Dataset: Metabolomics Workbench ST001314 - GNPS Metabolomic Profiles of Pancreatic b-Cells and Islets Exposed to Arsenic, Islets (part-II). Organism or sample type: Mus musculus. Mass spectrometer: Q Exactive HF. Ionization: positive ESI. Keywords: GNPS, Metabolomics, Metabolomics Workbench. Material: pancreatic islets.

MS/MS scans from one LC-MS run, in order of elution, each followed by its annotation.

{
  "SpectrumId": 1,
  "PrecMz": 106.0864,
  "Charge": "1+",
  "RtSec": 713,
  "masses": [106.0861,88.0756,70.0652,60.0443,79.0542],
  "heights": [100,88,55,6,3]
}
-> [M+H]+ of C4H11NO2: Diethanolamine, OCCNCCO. Class: Organonitrogen compounds. Estimated probability 0.92.
Peaks:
m/z 60.0443 C2H6NO+ loss of C2H6O
m/z 70.0652 C4H8N+ loss of 2 H2O
m/z 88.0756 C4H10NO+ loss of H2O
m/z 106.0861 C4H12NO2+ precursor
Candidates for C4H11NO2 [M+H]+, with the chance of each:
Diethanolamine, OCCNCCO (92%)
none of these (8%)

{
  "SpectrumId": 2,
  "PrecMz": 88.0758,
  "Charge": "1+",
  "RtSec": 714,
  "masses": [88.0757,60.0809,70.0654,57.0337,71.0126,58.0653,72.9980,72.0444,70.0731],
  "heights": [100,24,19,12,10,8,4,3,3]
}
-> The ion is C4H10NO+. Estimated probability 1.00.
Peaks:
m/z 57.0337 C3H5O+ loss of CH5N
m/z 58.0653 C3H8N+ loss of CH2O
m/z 60.0809 C3H10N+ loss of CO
m/z 70.0654 C4H8N+ loss of H2O
m/z 72.0444 C3H6NO+ loss of CH4
m/z 88.0757 C4H10NO+ precursor

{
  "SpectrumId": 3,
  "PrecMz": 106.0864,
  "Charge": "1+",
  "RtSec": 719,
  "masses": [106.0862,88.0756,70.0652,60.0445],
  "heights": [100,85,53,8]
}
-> [M+H]+ of C4H11NO2: Diethanolamine, OCCNCCO. Class: Organonitrogen compounds. Estimated probability 0.92.
Peaks:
m/z 60.0445 C2H6NO+ loss of C2H6O
m/z 70.0652 C4H8N+ loss of 2 H2O
m/z 88.0756 C4H10NO+ loss of H2O
m/z 106.0862 C4H12NO2+ precursor
Candidates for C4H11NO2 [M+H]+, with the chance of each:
Diethanolamine, OCCNCCO (92%)
none of these (8%)

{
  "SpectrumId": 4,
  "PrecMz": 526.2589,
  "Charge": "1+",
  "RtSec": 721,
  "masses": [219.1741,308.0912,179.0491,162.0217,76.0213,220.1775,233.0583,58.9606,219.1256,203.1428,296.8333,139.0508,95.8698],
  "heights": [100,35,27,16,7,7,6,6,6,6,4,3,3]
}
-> C25H40N3O7S+; most likely C25H39N3O7S as [M+H]+. No structure assigned. Class: Carboxylic acids and derivatives. Estimated probability 0.95.
Peaks:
m/z 76.0213 C2H6NS+
m/z 162.0217 C5H8NO3S+
m/z 203.1428 C14H19O+
m/z 219.1741 C15H23O+
m/z 308.0912 C10H18N3O6S+
Candidates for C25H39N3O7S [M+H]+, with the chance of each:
CC(C)(C)c1cc(CSCC(NC(=O)CCC(N)C(=O)O)C(=O)NCC(=O)O)cc(C(C)(C)C)c1O (30%)
none of these (70%)

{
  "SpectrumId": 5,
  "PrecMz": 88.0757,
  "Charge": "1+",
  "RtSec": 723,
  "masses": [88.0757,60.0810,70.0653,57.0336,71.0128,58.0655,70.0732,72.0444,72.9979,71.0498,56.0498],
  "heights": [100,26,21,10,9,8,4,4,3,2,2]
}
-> The ion is C4H10NO+. Estimated probability 1.00.
Peaks:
m/z 56.0498 C3H6N+ loss of CH4O
m/z 57.0336 C3H5O+ loss of CH5N
m/z 58.0655 C3H8N+ loss of CH2O
m/z 60.0810 C3H10N+ loss of CO
m/z 70.0653 C4H8N+ loss of H2O
m/z 71.0498 C4H7O+ loss of NH3
m/z 72.0444 C3H6NO+ loss of CH4
m/z 88.0757 C4H10NO+ precursor

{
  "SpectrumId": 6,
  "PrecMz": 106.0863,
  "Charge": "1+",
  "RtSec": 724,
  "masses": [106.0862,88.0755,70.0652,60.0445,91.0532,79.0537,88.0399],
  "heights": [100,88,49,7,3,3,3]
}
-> [M+H]+ of C4H11NO2: Diethanolamine, OCCNCCO. Class: Organonitrogen compounds. Estimated probability 0.92.
Peaks:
m/z 60.0445 C2H6NO+ loss of C2H6O
m/z 70.0652 C4H8N+ loss of 2 H2O
m/z 88.0755 C4H10NO+ loss of H2O
m/z 106.0862 C4H12NO2+ precursor
Candidates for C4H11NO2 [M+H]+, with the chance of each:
Diethanolamine, OCCNCCO (92%)
none of these (8%)

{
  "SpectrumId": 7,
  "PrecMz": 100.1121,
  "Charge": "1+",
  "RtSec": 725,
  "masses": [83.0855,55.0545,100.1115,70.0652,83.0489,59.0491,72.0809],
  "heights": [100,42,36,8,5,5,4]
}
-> The ion is C6H14N+. Class: Organonitrogen compounds. Estimated probability 1.00.
Peaks:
m/z 55.0545 C4H7+ loss of C2H7N
m/z 70.0652 C4H8N+ loss of C2H6
m/z 72.0809 C4H10N+ loss of C2H4
m/z 83.0855 C6H11+ loss of NH3
m/z 100.1115 C6H14N+ precursor

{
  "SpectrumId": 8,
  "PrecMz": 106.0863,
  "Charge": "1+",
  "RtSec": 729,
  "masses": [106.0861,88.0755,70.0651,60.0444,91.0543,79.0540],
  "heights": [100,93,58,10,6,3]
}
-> [M+H]+ of C4H11NO2: Diethanolamine, OCCNCCO. Class: Organonitrogen compounds. Estimated probability 0.92.
Peaks:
m/z 60.0444 C2H6NO+ loss of C2H6O
m/z 70.0651 C4H8N+ loss of 2 H2O
m/z 88.0755 C4H10NO+ loss of H2O
m/z 106.0861 C4H12NO2+ precursor
Candidates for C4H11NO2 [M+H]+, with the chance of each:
Diethanolamine, OCCNCCO (92%)
none of these (8%)

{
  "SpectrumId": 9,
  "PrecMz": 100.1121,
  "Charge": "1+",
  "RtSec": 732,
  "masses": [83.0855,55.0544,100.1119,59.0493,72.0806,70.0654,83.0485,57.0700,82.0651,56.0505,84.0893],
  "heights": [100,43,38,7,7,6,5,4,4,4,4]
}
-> The ion is C6H14N+. Class: Organonitrogen compounds. Estimated probability 1.00.
Peaks:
m/z 55.0544 C4H7+ loss of C2H7N
m/z 57.0700 C4H9+ loss of C2H5N
m/z 70.0654 C4H8N+ loss of C2H6
m/z 72.0806 C4H10N+ loss of C2H4
m/z 83.0855 C6H11+ loss of NH3
m/z 100.1119 C6H14N+ precursor

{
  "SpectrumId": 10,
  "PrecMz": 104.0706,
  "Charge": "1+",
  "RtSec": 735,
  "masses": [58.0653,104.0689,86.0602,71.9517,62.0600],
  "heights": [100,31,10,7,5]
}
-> C4H10NO2+; most likely C4H9NO2 as [M+H]+. No structure assigned. Estimated probability 0.90.
Peaks:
m/z 58.0653 C3H8N+ loss of CH2O2
m/z 62.0600 C2H8NO+ loss of C2H2O
m/z 86.0602 C4H8NO+ loss of H2O

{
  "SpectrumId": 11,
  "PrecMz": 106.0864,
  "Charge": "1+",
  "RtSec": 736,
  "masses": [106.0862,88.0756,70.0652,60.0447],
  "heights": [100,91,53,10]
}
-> [M+H]+ of C4H11NO2: Diethanolamine, OCCNCCO. Class: Organonitrogen compounds. Estimated probability 0.92.
Peaks:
m/z 60.0447 C2H6NO+ loss of C2H6O
m/z 70.0652 C4H8N+ loss of 2 H2O
m/z 88.0756 C4H10NO+ loss of H2O
m/z 106.0862 C4H12NO2+ precursor
Candidates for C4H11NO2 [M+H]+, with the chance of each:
Diethanolamine, OCCNCCO (92%)
none of these (8%)

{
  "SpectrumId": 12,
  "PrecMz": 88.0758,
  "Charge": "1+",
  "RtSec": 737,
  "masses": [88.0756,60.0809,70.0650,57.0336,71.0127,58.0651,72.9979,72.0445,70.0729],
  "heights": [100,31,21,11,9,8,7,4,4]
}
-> The ion is C4H10NO+. Estimated probability 1.00.
Peaks:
m/z 57.0336 C3H5O+ loss of CH5N
m/z 58.0651 C3H8N+ loss of CH2O
m/z 60.0809 C3H10N+ loss of CO
m/z 70.0650 C4H8N+ loss of H2O
m/z 72.0445 C3H6NO+ loss of CH4
m/z 88.0756 C4H10NO+ precursor

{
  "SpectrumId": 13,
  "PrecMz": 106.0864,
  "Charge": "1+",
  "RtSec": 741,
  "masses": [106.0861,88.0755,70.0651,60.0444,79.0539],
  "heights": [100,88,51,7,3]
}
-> [M+H]+ of C4H11NO2: Diethanolamine, OCCNCCO. Class: Organonitrogen compounds. Estimated probability 0.92.
Peaks:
m/z 60.0444 C2H6NO+ loss of C2H6O
m/z 70.0651 C4H8N+ loss of 2 H2O
m/z 88.0755 C4H10NO+ loss of H2O
m/z 106.0861 C4H12NO2+ precursor
Candidates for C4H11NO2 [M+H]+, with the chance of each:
Diethanolamine, OCCNCCO (92%)
none of these (8%)

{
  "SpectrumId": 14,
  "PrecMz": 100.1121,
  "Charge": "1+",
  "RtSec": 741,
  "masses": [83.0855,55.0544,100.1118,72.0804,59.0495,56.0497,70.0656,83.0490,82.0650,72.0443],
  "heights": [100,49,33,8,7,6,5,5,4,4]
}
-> The ion is C6H14N+. Class: Organonitrogen compounds. Estimated probability 1.00.
Peaks:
m/z 55.0544 C4H7+ loss of C2H7N
m/z 56.0497 C3H6N+ loss of C3H8
m/z 70.0656 C4H8N+ loss of C2H6
m/z 72.0804 C4H10N+ loss of C2H4
m/z 83.0855 C6H11+ loss of NH3
m/z 100.1118 C6H14N+ precursor

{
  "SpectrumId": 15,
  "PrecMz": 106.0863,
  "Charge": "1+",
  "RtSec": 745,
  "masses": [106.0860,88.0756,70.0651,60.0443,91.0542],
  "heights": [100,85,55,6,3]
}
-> [M+H]+ of C4H11NO2: Diethanolamine, OCCNCCO. Class: Organonitrogen compounds. Estimated probability 0.92.
Peaks:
m/z 60.0443 C2H6NO+ loss of C2H6O
m/z 70.0651 C4H8N+ loss of 2 H2O
m/z 88.0756 C4H10NO+ loss of H2O
m/z 106.0860 C4H12NO2+ precursor
Candidates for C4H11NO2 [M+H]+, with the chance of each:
Diethanolamine, OCCNCCO (92%)
none of these (8%)

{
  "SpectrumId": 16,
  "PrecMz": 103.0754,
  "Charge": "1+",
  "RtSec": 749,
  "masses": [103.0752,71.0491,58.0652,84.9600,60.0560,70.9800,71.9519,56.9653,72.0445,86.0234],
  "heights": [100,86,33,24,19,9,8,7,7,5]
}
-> C5H11O2+; most likely C5H10O2 as [M+H]+. No structure assigned. Estimated probability 0.94.
Peaks:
m/z 71.0491 C4H7O+ loss of CH4O
m/z 103.0752 C5H11O2+ precursor
Candidates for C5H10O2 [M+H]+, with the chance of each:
Methyl isobutyrate, COC(=O)C(C)C (44%)
Methyl butyrate, CCCC(=O)OC (9%)
none of these (47%)

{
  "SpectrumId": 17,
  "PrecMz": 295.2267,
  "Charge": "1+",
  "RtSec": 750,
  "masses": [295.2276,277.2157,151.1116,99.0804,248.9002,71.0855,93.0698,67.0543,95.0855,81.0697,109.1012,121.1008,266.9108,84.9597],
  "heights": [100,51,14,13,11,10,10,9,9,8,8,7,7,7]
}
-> The ion is C18H31O3+. Estimated probability 1.00.
Peaks:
m/z 67.0543 C5H7+
m/z 71.0855 C5H11+
m/z 81.0697 C6H9+
m/z 93.0698 C7H9+
m/z 95.0855 C7H11+
m/z 99.0804 C6H11O+
m/z 109.1012 C8H13+
m/z 121.1008 C9H13+
m/z 151.1116 C10H15O+
m/z 277.2157 C18H29O2+ loss of H2O
m/z 295.2276 C18H31O3+ precursor

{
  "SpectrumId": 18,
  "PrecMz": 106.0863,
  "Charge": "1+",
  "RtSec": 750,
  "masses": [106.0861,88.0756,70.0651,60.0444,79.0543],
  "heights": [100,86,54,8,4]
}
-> [M+H]+ of C4H11NO2: Diethanolamine, OCCNCCO. Class: Organonitrogen compounds. Estimated probability 0.92.
Peaks:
m/z 60.0444 C2H6NO+ loss of C2H6O
m/z 70.0651 C4H8N+ loss of 2 H2O
m/z 88.0756 C4H10NO+ loss of H2O
m/z 106.0861 C4H12NO2+ precursor
Candidates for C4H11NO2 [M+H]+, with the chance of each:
Diethanolamine, OCCNCCO (92%)
none of these (8%)

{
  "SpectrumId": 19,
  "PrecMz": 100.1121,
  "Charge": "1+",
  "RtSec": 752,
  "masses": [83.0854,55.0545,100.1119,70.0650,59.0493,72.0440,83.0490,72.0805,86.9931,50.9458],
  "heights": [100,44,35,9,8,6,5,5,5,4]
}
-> The ion is C6H14N+. Class: Organonitrogen compounds. Estimated probability 1.00.
Peaks:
m/z 55.0545 C4H7+ loss of C2H7N
m/z 70.0650 C4H8N+ loss of C2H6
m/z 72.0805 C4H10N+ loss of C2H4
m/z 83.0854 C6H11+ loss of NH3
m/z 100.1119 C6H14N+ precursor

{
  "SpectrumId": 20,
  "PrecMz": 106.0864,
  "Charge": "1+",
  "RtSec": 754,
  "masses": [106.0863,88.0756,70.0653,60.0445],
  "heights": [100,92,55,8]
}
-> [M+H]+ of C4H11NO2: Diethanolamine, OCCNCCO. Estimated probability 0.92.
Peaks:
m/z 60.0445 C2H6NO+ loss of C2H6O
m/z 70.0653 C4H8N+ loss of 2 H2O
m/z 88.0756 C4H10NO+ loss of H2O
m/z 106.0863 C4H12NO2+ precursor
Candidates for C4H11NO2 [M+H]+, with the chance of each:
Diethanolamine, OCCNCCO (92%)
none of these (8%)

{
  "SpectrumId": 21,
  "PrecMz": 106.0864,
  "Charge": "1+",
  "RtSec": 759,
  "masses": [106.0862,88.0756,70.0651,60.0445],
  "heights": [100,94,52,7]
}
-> [M+H]+ of C4H11NO2: Diethanolamine, OCCNCCO. Class: Organonitrogen compounds. Estimated probability 0.92.
Peaks:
m/z 60.0445 C2H6NO+ loss of C2H6O
m/z 70.0651 C4H8N+ loss of 2 H2O
m/z 88.0756 C4H10NO+ loss of H2O
m/z 106.0862 C4H12NO2+ precursor
Candidates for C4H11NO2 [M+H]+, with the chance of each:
Diethanolamine, OCCNCCO (92%)
none of these (8%)

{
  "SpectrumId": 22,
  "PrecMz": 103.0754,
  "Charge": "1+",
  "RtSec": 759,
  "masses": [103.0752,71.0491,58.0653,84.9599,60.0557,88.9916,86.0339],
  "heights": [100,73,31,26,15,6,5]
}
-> C5H11O2+; most likely C5H10O2 as [M+H]+. No structure assigned. Estimated probability 0.94.
Peaks:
m/z 71.0491 C4H7O+ loss of CH4O
m/z 103.0752 C5H11O2+ precursor
Candidates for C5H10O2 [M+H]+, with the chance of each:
Methyl isobutyrate, COC(=O)C(C)C (44%)
Methyl butyrate, CCCC(=O)OC (9%)
none of these (47%)

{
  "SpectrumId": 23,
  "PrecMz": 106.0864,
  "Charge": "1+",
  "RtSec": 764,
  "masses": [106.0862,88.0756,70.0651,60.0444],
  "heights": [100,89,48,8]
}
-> [M+H]+ of C4H11NO2: Diethanolamine, OCCNCCO. Class: Organonitrogen compounds. Estimated probability 0.92.
Peaks:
m/z 60.0444 C2H6NO+ loss of C2H6O
m/z 70.0651 C4H8N+ loss of 2 H2O
m/z 88.0756 C4H10NO+ loss of H2O
m/z 106.0862 C4H12NO2+ precursor
Candidates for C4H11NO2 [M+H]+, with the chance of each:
Diethanolamine, OCCNCCO (92%)
none of these (8%)

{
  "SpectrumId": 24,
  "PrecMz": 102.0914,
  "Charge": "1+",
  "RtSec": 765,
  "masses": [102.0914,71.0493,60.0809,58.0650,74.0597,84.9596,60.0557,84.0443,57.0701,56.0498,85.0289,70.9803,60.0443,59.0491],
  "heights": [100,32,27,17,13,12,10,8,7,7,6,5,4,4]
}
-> The ion is C5H12NO+. Estimated probability 1.00.
Peaks:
m/z 56.0498 C3H6N+ loss of C2H6O
m/z 57.0701 C4H9+ loss of CH3NO
m/z 58.0650 C3H8N+ loss of C2H4O
m/z 59.0491 C3H7O+ loss of C2H5N
m/z 60.0443 C2H6NO+ loss of C3H6
m/z 60.0809 C3H10N+ loss of C2H2O
m/z 71.0493 C4H7O+ loss of CH5N
m/z 74.0597 C3H8NO+ loss of C2H4
m/z 102.0914 C5H12NO+ precursor

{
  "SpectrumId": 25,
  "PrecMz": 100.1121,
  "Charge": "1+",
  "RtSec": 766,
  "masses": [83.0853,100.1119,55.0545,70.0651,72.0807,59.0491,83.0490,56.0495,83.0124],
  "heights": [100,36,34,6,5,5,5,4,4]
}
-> The ion is C6H14N+. Estimated probability 1.00.
Peaks:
m/z 55.0545 C4H7+ loss of C2H7N
m/z 56.0495 C3H6N+ loss of C3H8
m/z 70.0651 C4H8N+ loss of C2H6
m/z 72.0807 C4H10N+ loss of C2H4
m/z 83.0853 C6H11+ loss of NH3
m/z 100.1119 C6H14N+ precursor

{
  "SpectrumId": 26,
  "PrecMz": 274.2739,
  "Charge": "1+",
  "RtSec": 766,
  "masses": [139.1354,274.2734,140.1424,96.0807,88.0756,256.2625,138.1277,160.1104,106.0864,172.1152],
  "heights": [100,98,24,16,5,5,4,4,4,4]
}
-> The ion is C16H36NO2+. Estimated probability 1.00.
Peaks:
m/z 256.2625 C16H34NO+ loss of H2O
m/z 274.2734 C16H36NO2+ precursor

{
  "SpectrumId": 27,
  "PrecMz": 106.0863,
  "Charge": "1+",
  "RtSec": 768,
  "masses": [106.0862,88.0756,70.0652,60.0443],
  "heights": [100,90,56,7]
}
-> [M+H]+ of C4H11NO2: Diethanolamine, OCCNCCO. Estimated probability 0.92.
Peaks:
m/z 60.0443 C2H6NO+ loss of C2H6O
m/z 70.0652 C4H8N+ loss of 2 H2O
m/z 88.0756 C4H10NO+ loss of H2O
m/z 106.0862 C4H12NO2+ precursor
Candidates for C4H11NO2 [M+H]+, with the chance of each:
Diethanolamine, OCCNCCO (92%)
none of these (8%)

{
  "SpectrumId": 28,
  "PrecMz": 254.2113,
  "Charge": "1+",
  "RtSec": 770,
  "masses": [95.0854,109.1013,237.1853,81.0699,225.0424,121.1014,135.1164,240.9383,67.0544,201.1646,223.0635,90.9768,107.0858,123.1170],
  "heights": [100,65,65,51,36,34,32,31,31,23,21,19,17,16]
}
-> The ion is C15H28NO2+. Estimated probability 1.00.
Peaks:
m/z 67.0544 C5H7+
m/z 81.0699 C6H9+
m/z 95.0854 C7H11+
m/z 107.0858 C8H11+
m/z 109.1013 C8H13+
m/z 121.1014 C9H13+
m/z 123.1170 C9H15+
m/z 135.1164 C10H15+
m/z 201.1646 C15H21+ loss of 2 H2O + NH3
m/z 237.1853 C15H25O2+ loss of NH3

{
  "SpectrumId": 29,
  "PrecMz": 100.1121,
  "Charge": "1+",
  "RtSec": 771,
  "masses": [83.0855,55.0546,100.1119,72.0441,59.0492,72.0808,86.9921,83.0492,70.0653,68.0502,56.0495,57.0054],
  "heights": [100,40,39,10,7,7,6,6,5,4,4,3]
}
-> The ion is C6H14N+. Class: Organonitrogen compounds. Estimated probability 1.00.
Peaks:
m/z 55.0546 C4H7+ loss of C2H7N
m/z 70.0653 C4H8N+ loss of C2H6
m/z 72.0808 C4H10N+ loss of C2H4
m/z 83.0855 C6H11+ loss of NH3
m/z 100.1119 C6H14N+ precursor

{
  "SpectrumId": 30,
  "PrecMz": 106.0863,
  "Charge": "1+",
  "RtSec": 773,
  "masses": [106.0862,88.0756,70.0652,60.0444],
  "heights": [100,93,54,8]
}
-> [M+H]+ of C4H11NO2: Diethanolamine, OCCNCCO. Class: Organonitrogen compounds. Estimated probability 0.92.
Peaks:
m/z 60.0444 C2H6NO+ loss of C2H6O
m/z 70.0652 C4H8N+ loss of 2 H2O
m/z 88.0756 C4H10NO+ loss of H2O
m/z 106.0862 C4H12NO2+ precursor
Candidates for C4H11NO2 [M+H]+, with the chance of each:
Diethanolamine, OCCNCCO (92%)
none of these (8%)
